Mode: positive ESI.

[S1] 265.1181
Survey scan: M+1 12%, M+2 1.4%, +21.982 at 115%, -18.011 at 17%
102.056  22, 129.067  46 C5H9N2O2+, 130.050  999 C5H8NO3+ (piece *C(CCC(N)=O)C(=O)O), 131.054  52, 136.076  142 C8H10NO+ (piece *NC(=O)Cc1ccccc1), 137.079  13
147.077  24
Best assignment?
Best structure, with high confidence: Phenylacetylglutamine, NC(=O)CCC(NC(=O)Cc1ccccc1)C(=O)O (C13H16N2O4, [M+H]+). Class: Carboxylic acids and derivatives. tR 2.3 min. Energy setting: 15.
Structure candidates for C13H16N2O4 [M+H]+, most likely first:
Phenylacetylglutamine, NC(=O)CCC(NC(=O)Cc1ccccc1)C(=O)O 0.94
not listed 0.06

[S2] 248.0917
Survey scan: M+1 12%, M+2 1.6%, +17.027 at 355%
117.034  959 C8H5O+, 130.051  577 C5H8NO3+, 131.054  245, 136.078  229, 145.028  999 C9H5O2+, 149.059  413 C9H9O2+ loss of C4H5NO2
160.077  173 C10H10NO+ loss of C3H4O3, 173.068  171, 177.055  659 C10H9O3+ loss of C3H5NO, 187.087  175
Best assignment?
Best ion formula, uncertain: C13H14NO4+. tR 2.3 min. Energy setting: 15.

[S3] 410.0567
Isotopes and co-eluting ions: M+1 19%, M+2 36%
209.048  411, 244.016  101, 261.042  92 C13H10ClN2O2+, 287.058  999 C15H12ClN2O2+, 288.061  150, 289.055  318
313.073  89 C17H14ClN2O2+ loss of H3NO3S, 330.100  659 C17H17ClN3O2+ loss of SO3, 331.103  118, 332.097  227
Annotation?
C17H17ClN3O5S+; most likely C17H16ClN3O5S as [M+H]+. No structure assigned. Class: Benzoxazines. tR 2.8 min. Energy setting: 15.
Structure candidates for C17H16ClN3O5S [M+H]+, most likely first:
O=S(=O)(O)Oc1ccc2c(c1)N=C(N1CCNCC1)c1cc(Cl)ccc1O2 (in silico) 0.09
O=S(=O)(O)Oc1ccc2c(c1)Oc1ccc(Cl)cc1C(N1CCNCC1)=N2 (in silico) 0.06
not listed 0.85

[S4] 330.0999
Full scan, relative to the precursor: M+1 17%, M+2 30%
153.058  81, 209.047  799 C10H10ClN2O+, 210.050  88, 244.016  116 C13H7ClNO2+ loss of C4H10N2, 261.042  89 C13H10ClN2O2+ loss of C4H7N, 287.058  999 C15H12ClN2O2+ loss of C2H5N
288.061  141, 289.055  308, 313.073  91 C17H14ClN2O2+ loss of NH3, 330.100  300 C17H17ClN3O2+ precursor
Annotation?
C17H17ClN3O2+; most likely C17H16ClN3O2 as [M+H]+. No structure assigned. tR 2.8 min. Energy setting: 15.
Structure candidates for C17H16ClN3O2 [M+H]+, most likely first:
8-Hydroxyamoxapine, Oc1ccc2c(c1)N=C(N1CCNCC1)c1cc(Cl)ccc1O2 0.16
7-Hydroxyamoxapine, Oc1ccc2c(c1)Oc1ccc(Cl)cc1C(N1CCNCC1)=N2 0.16
not listed 0.68

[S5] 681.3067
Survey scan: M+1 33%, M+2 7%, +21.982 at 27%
120.079  705, 120.082  999 C5H11FNO+, 155.084  535 C4H12FN2O3+, 173.127  898 C8H17N2O2+, 419.227  480, 493.754  523
555.301  600, 609.149  480, 647.078  463, 663.298  480 C36H41F2N4O6+ loss of H2O
What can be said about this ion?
C36H43F2N4O7+ fits the precursor and fragments; [M+H]+ of C36H42F2N4O7. Structure not assigned. tR 2.9 min. Energy setting: 15.

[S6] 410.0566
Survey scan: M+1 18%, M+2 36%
209.047  202, 261.042  104 C13H10ClN2O2+, 287.058  999 C15H12ClN2O2+, 288.061  156, 289.055  315, 313.073  116 C17H14ClN2O2+ loss of H3NO3S
330.100  859 C17H17ClN3O2+ loss of SO3, 331.103  153, 332.097  290, 410.056  106 C17H17ClN3O5S+ precursor
Best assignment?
C17H17ClN3O5S+; most likely C17H16ClN3O5S as [M+H]+. No structure assigned. tR 3.4 min. Energy setting: 15.
Structure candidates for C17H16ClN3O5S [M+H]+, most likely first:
O=S(=O)(O)Oc1ccc2c(c1)N=C(N1CCNCC1)c1cc(Cl)ccc1O2 (in silico) 0.09
O=S(=O)(O)Oc1ccc2c(c1)Oc1ccc(Cl)cc1C(N1CCNCC1)=N2 (in silico) 0.06
not listed 0.85

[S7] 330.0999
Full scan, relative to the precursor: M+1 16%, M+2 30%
153.058  72, 209.047  478 C10H10ClN2O+, 210.051  68, 259.063  70 C14H12ClN2O+ loss of C3H5NO, 261.042  105 C13H10ClN2O2+ loss of C4H7N, 287.058  999 C15H12ClN2O2+ loss of C2H5N
288.061  172, 289.055  316, 313.073  130 C17H14ClN2O2+ loss of NH3, 330.100  382 C17H17ClN3O2+ precursor
Which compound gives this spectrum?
C17H17ClN3O2+; most likely C17H16ClN3O2 as [M+H]+. No structure assigned. tR 3.5 min. Energy setting: 15.
Structure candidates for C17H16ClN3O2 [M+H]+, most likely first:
8-Hydroxyamoxapine, Oc1ccc2c(c1)N=C(N1CCNCC1)c1cc(Cl)ccc1O2 0.16
7-Hydroxyamoxapine, Oc1ccc2c(c1)Oc1ccc(Cl)cc1C(N1CCNCC1)=N2 0.16
not listed 0.68

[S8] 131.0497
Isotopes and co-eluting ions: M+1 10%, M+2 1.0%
101.042  17, 102.047  107, 103.025  26, 103.055  999 C8H7+ loss of CO, 104.053  16, 104.058  32
105.070  53, 115.056  15, 131.047  25, 131.052  58
Identity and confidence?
Ion formula C9H7O+; adduct and structure open. tR 3.8 min. Energy setting: 15.
Structure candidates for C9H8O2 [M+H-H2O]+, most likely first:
Cinnamic acid, O=C(O)C=Cc1ccccc1 0.20
not listed 0.80

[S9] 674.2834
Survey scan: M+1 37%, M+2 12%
104.053  229 C4H10NS+, 120.081  756 C8H10N+, 130.065  199 C9H8N+, 132.081  198 C9H10N+, 166.087  289 C9H12NO2+, 206.100  480 C12H16NS+
249.122  200 C13H17N2O3+, 251.121  999 C13H19N2OS+, 279.115  251, 408.157  246
What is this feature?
C32H44N5O9S+; most likely C32H43N5O9S as [M+H]+. No structure assigned. Class: Carboxylic acids and derivatives. tR 3.9 min. Energy setting: 15.
Structure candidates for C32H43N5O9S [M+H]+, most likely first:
CSCCC(N)C(=O)NC(Cc1ccccc1)C(=O)NC(CCC(=O)O)C(=O)NC(C(=O)NC(Cc1ccccc1)C(=O)O)C(C)O (in silico) 0.21
not listed 0.79

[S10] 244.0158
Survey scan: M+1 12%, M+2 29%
126.048  253, 127.043  66, 152.050  118 C11H6N+ loss of C2HClO2, 153.058  389, 180.045  192, 181.052  126
189.011  75 C11H6ClO+ loss of C2HNO, 209.047  999, 210.049  115, 244.015  177 C13H7ClNO2+ precursor
Best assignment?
Ion formula C13H7ClNO2+; adduct and structure open. tR 4.2 min. Energy setting: 15.

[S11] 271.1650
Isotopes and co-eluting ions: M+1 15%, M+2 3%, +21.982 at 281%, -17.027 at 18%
100.973  24, 101.072  22, 102.055  27, 125.097  89 C8H13O+, 129.066  100 C5H9N2O2+, 130.050  999 C5H8NO3+
131.053  72, 142.122  61 C8H16NO+, 147.075  72 C5H11N2O3+, 179.109  23
Which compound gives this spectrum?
C13H23N2O4+; most likely C13H22N2O4 as [M+H]+. No structure assigned. Class: Carboxylic acids and derivatives. tR 4.3 min. Energy setting: 15.

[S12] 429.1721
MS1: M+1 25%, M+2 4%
253.142  999 C12H22NaO4+, 254.144  169, 255.147  15, 429.172  117 C18H30NaO10+ precursor
Annotation?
Ion formula C18H30NaO10+; adduct and structure open. tR 4.4 min. Energy setting: 15.

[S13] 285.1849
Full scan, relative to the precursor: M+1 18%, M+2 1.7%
131.086  577 C10H11+, 141.070  592 C11H9+, 143.086  397 C11H11+, 155.086  732 C12H11+, 157.102  397 C12H13+, 169.102  497 C13H13+
183.117  999 C14H15+, 197.133  587 C15H17+ loss of C4H8O2, 239.179  636 C18H23+ loss of CH2O2, 285.185  421 C19H25O2+ precursor
What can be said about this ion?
Ion formula C19H25O2+; adduct and structure open. tR 4.7 min. Energy setting: 15.

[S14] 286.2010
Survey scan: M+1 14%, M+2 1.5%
107.087  30 C8H11+, 125.095  46 C8H13O+, 129.079  68, 144.103  626 C7H14NO2+, 145.107  112, 200.110  24
209.870  26, 227.128  226 C12H19O4+ loss of C3H9N, 228.128  34, 286.200  999 C15H28NO4+ precursor
What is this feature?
Ion formula C15H28NO4+; adduct and structure open. Class: Fatty Acyls. tR 5.0 min. Energy setting: 15.

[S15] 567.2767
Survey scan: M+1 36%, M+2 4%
373.233  13, 391.245  999 C21H36NaO5+, 392.248  255, 393.249  25, 433.252  22, 567.276  203 C27H44NaO11+ precursor
Best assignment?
C27H44NaO11+; most likely C27H44O11 as [M+Na]+. No structure assigned. tR 5.3 min. Energy setting: 15.

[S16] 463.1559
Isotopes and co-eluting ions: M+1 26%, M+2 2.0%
102.113  15, 134.095  12, 139.078  13, 199.021  27, 253.196  14, 287.125  877 C15H20NaO4+
288.129  205, 289.126  26, 318.055  13, 463.155  999 C21H28NaO10+ precursor
What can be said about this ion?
C21H28NaO10+; most likely C21H28O10 as [M+Na]+. No structure assigned. tR 5.3 min. Energy setting: 15.
Structure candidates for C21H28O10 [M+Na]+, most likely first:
gamma-CEHC glucuronide, Cc1c(OC2OC(C(=O)O)C(O)C(O)C2O)cc2c(c1C)OC(C)(CCC(=O)O)CC2 0.44
not listed 0.56

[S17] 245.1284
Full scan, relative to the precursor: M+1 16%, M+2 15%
115.055  623 C9H7+, 116.056  47, 116.060  41, 126.047  30, 142.066  180 C10H8N+, 149.908  31
153.059  43, 170.060  999 C11H8NO+ loss of C3H9NO, 171.064  227, 209.047  55
Identity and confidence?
C14H17N2O2+; most likely C14H16N2O2 as [M+H]+. No structure assigned. tR 5.5 min. Energy setting: 15.

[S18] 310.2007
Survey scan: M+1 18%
105.070  53 C8H9+, 123.117  999 C9H15+, 124.120  88, 129.078  22, 133.102  45 C10H13+, 144.102  239 C7H14NO2+
151.112  113 C10H15O+, 152.116  23, 253.143  240 C14H21O4+ loss of C3H7N, 254.147  28
Best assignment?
Ion formula C17H28NO4+; adduct and structure open. tR 6.0 min. Energy setting: 15.

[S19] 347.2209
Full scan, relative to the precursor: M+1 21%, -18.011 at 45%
105.071  551 C8H9+, 143.086  373 C11H11+, 145.102  377 C11H13+, 149.133  592 C11H17+, 169.101  479 C13H13+, 225.164  580 C17H21+
243.174  611 C17H23O+, 311.201  590 C21H27O2+ loss of 2 H2O, 329.210  602 C21H29O3+ loss of H2O, 347.221  999 C21H31O4+ precursor
Best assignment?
C21H31O4+; most likely C21H30O4 as [M+H]+. No structure assigned. tR 6.1 min. Energy setting: 15.
Structure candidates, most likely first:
CC12CCCC=C1CCC1C2C(=O)CC2(C)C1CCC2(O)C(=O)CO as [M+H]+ 0.16
Tetrahydrocortisone, CC12CCC(O)CC1CCC1C2C(=O)CC2(C)C1CCC2(O)C(=O)CO as [M+H-H2O]+ 0.15
CC1CCC(O)(C(=O)CO)CCC=C2C1CCC1=CC(=O)CCC12C as [M+H]+ 0.05
not listed 0.64

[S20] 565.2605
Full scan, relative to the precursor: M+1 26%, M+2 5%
194.920  19, 199.021  11, 245.025  11, 263.041  12, 376.013  29, 389.229  692 C21H34NaO5+
390.234  158, 391.240  26, 458.723  15, 565.261  999 C27H42NaO11+ precursor
What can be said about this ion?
C27H42NaO11+; most likely C27H42O11 as [M+Na]+. No structure assigned. Class: Steroids and steroid derivatives. tR 6.3 min. Energy setting: 15.
Structure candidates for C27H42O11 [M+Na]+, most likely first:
Cortolone-3-glucuronide, CC12CC(OC3OC(C(=O)O)C(O)C(O)C3O)CCC1CCC1C2C(=O)CC2(C)C1CCC2(O)C(O)CO 0.21
CC12CCC(O)CC1CCC1C2C(O)CC2(C)C1CCC2(O)C(=O)COC1OC(C(=O)O)C(O)C(O)C1O 0.11
CC12CCC(OC3OC(C(=O)O)C(O)C(O)C3O)CC1CCC1C2C(O)CC2(C)C1CCC2(O)C(=O)CO 0.08
CC12CC(=O)C(OC3OC(C(=O)O)C(O)C(O)C3O)CC1CCC1C2C(O)CC2(C)C1CCC2(O)CCO 0.05
not listed 0.55

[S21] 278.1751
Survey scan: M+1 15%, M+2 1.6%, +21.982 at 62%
103.055  761 C8H7+, 109.974  234, 112.077  559 C6H10NO+, 123.044  512 C7H7O2+, 131.050  913 C9H7O+, 147.081  293 C10H11O+
149.060  519 C9H9O2+, 168.139  999 C10H18NO+, 186.812  288, 278.173  969 C16H24NO3+ precursor
Which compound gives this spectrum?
C16H24NO3+; most likely C16H23NO3 as [M+H]+. No structure assigned. tR 6.6 min. Energy setting: 15.
Structure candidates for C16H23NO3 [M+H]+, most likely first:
O=C(CCCCc1ccc(O)c(O)c1)N1CCCCC1 0.26
not listed 0.74

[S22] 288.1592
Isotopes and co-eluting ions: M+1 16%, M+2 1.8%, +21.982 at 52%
115.055  363 C9H7+, 131.050  135 C9H7O+, 137.060  373 C8H9O2+, 143.049  175 C10H7O+, 160.052  132, 171.044  100 C11H7O2+
188.046  93, 203.070  999 C12H11O3+ loss of C5H11N, 204.074  102, 288.160  124 C17H22NO3+ precursor
Annotation?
Ion formula C17H22NO3+; adduct and structure open. Class: Phenols. tR 7.1 min. Energy setting: 15.

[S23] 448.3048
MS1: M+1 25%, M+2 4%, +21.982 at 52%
145.102  490 C11H13+, 199.148  172 C15H19+, 201.164  123 C15H21+, 213.164  141 C16H21+, 309.257  999 C23H33+, 310.260  271
319.241  123 C24H31+, 337.252  252 C24H33O+, 355.263  487 C24H35O2+ loss of C2H7NO3, 356.266  135
Identity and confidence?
Ion formula C26H42NO5+; adduct and structure open. tR 7.3 min. Energy setting: 15.

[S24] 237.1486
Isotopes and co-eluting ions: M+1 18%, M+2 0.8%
105.070  214 C8H9+, 117.070  113 C9H9+, 135.080  605 C9H11O+, 137.057  78, 137.062  168, 138.068  341
171.118  81 C13H15+ loss of CH6O3, 191.146  272, 195.139  999 C12H19O2+ loss of C2H2O, 196.139  113
What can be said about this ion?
Ion formula C14H21O3+; adduct and structure open. tR 7.6 min. Energy setting: 15.

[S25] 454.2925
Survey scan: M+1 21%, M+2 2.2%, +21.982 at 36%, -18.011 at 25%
109.101  19, 155.013  30, 253.793  22, 282.278  185 C18H36NO+, 283.282  83, 313.274  999 C19H37O3+
314.276  250, 399.325  19, 418.276  21, 446.784  21
Best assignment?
Fragments are those of a lysophosphatidylethanolamine. Mass fits LPE 16:0, C21H44NO7P, as [M+H]+. Branching and the place of the chain on the backbone are not determined. tR 8.7 min. Energy setting: 15.

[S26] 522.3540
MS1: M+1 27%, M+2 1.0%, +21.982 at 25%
104.108  346 C5H14NO+, 125.000  216 C2H6O4P+, 125.003  57, 184.074  999 C5H15NO4P+, 285.316  148 C19H41O+, 339.289  78 C21H39O3+
463.217  55, 504.347  87 C26H51NO6P+ loss of H2O, 505.352  52, 522.352  253 C26H53NO7P+ precursor
Identity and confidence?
[M+H]+ of LPC 18:1, C26H52NO7P (rule-based lipid annotation). tR 8.8 min. Energy setting: 15.

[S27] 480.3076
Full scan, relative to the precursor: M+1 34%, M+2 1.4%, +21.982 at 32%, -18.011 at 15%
123.080  54 C8H11O+, 182.899  67, 308.293  80 C20H38NO+, 309.300  54, 319.116  70, 339.288  999 C21H39O3+
340.285  55 C20H38NO3+, 340.294  183, 341.294  64, 438.937  52
What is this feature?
lysophosphatidylethanolamine; LPE 18:1; C23H46NO7P; [M+H]+. Double-bond position and branching are not determined. tR 8.8 min. Energy setting: 15.

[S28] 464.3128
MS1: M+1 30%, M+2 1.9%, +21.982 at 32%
155.010  57 C3H8O5P+, 216.860  46, 292.299  999 C20H38N+, 293.300  171, 293.306  167, 310.309  428 C20H40NO+
311.311  150, 390.276  160 C20H41NO4P+ loss of C3H6O2, 391.188  37, 446.298  77
Identity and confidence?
C23H47NO6P+; most likely C23H46NO6P as [M+H]+. No structure assigned. Class: Glycerophospholipids. tR 8.9 min. Energy setting: 15.
Structure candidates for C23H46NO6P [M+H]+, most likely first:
CCCCCC=CCC=CCCCCCCCCNCCOP(=O)(O)OCC(O)CO (in silico) 0.14
not listed 0.86

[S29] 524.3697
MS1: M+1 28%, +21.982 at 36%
104.107  250 C5H14NO+, 125.000  95 C2H6O4P+, 184.074  999 C5H15NO4P+, 185.078  87, 341.302  34, 465.234  103
466.240  36, 506.358  118 C26H53NO6P+ loss of H2O, 507.359  47, 524.368  425 C26H55NO7P+ precursor
Annotation?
Lipid: LPC 18:0 (C26H54NO7P, [M+H]+). tR 9.3 min. Energy setting: 15.

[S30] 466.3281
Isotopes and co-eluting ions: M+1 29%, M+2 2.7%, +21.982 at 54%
286.050  32, 294.316  999 C20H40N+, 295.319  254, 307.772  50, 312.324  299 C20H42NO+, 313.332  89
392.294  37, 448.318  130 C23H47NO5P+ loss of H2O, 449.319  33, 466.329  79 C23H49NO6P+ precursor
Best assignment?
C23H49NO6P+; most likely C23H48NO6P as [M+H]+. No structure assigned. tR 9.5 min. Energy setting: 15.
Structure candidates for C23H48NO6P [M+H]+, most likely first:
CCCCCCCCC=CCCCCCCCCNCCOP(=O)(O)OCC(O)CO (in silico) 0.09
not listed 0.91

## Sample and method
Acquired on: Waters SYNAPT G2-S
